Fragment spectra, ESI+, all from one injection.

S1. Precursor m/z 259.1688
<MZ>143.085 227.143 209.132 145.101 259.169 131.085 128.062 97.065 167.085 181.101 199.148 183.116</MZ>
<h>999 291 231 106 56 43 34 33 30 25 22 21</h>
Composition C17H23O2+; not identified further. Confidence 1.00. Eluted at 290 s.
Peak assignments: 259.169 = precursor; 227.143 = C16H19O+; 209.132 = C16H17+; 145.101 = C11H13+; 143.085 = C11H11+; 131.085 = C10H11+

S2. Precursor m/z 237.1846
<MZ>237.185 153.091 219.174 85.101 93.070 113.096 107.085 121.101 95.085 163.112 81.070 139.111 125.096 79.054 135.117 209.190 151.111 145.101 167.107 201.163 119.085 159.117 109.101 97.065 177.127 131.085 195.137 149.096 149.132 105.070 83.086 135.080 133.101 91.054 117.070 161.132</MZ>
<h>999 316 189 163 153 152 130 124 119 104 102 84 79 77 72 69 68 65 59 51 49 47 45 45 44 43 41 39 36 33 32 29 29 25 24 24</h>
Composition C15H25O2+; not identified further. Confidence 1.00. Eluted at 290 s.
Peak assignments: 237.185 = precursor; 219.174 = C15H23O+; 209.190 = C14H25O+; 201.163 = C15H21+; 195.137 = C12H19O2+; 177.127 = C12H17O+; 167.107 = C10H15O2+; 163.112 = C11H15O+; 161.132 = C12H17+; 159.117 = C12H15+; 153.091 = C9H13O2+; 151.111 = C10H15O+; 149.132 = C11H17+; 149.096 = C10H13O+; 139.111 = C9H15O+; 135.117 = C10H15+; 135.080 = C9H11O+; 133.101 = C10H13+; 125.096 = C8H13O+; 121.101 = C9H13+; 119.085 = C9H11+; 117.070 = C9H9+; 113.096 = C7H13O+; 109.101 = C8H13+; 107.085 = C8H11+; 105.070 = C8H9+; 97.065 = C6H9O+; 95.085 = C7H11+; 93.070 = C7H9+; 91.054 = C7H7+; 85.101 = C6H13+; 83.086 = C6H11+; 81.070 = C6H9+; 79.054 = C6H7+

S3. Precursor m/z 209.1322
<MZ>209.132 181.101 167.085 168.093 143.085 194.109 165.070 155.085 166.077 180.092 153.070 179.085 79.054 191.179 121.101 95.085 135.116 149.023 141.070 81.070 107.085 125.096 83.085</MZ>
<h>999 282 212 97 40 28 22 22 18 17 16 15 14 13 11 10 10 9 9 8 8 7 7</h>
Composition C16H17+; not identified further. Confidence 0.99. Co-elutes with S1, which gives this ion as a fragment: possibly formed in the source. Eluted at 290 s.
Peak assignments: 209.132 = precursor; 194.109 = C15H14+•; 181.101 = C14H13+; 179.085 = C14H11+; 168.093 = C13H12+•; 167.085 = C13H11+; 165.070 = C13H9+; 155.085 = C12H11+; 153.070 = C12H9+; 143.085 = C11H11+; 79.054 = C6H7+

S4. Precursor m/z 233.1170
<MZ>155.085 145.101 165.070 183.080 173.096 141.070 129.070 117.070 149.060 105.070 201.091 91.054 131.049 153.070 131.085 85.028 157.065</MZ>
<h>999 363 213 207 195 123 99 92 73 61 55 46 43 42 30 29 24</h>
Composition C14H17O3+; not identified further. Confidence 1.00. Eluted at 291 s.
Peak assignments: 201.091 = C13H13O2+; 183.080 = C13H11O+; 173.096 = C12H13O+; 165.070 = C13H9+; 155.085 = C12H11+; 153.070 = C12H9+; 149.060 = C9H9O2+; 145.101 = C11H13+; 141.070 = C11H9+; 131.049 = C9H7O+; 129.070 = C10H9+; 117.070 = C9H9+; 105.070 = C8H9+; 91.054 = C7H7+

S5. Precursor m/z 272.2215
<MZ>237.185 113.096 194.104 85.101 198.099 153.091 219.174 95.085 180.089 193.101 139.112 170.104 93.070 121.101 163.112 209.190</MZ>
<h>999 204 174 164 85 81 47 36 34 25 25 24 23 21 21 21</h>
C15H30NO3+; most likely C15H26O3 as [M+NH4]+. No structure assigned. Confidence 0.96. Eluted at 291 s.
Peak assignments: 237.185 = C15H25O2+; 219.174 = C15H23O+; 113.096 = C7H13O+; 85.101 = C6H13+

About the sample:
Organism or sample type: Pseudomonas
Acquired on: Q Exactive
Run details: fraction: 12
Study: Fractions Pseudomonas
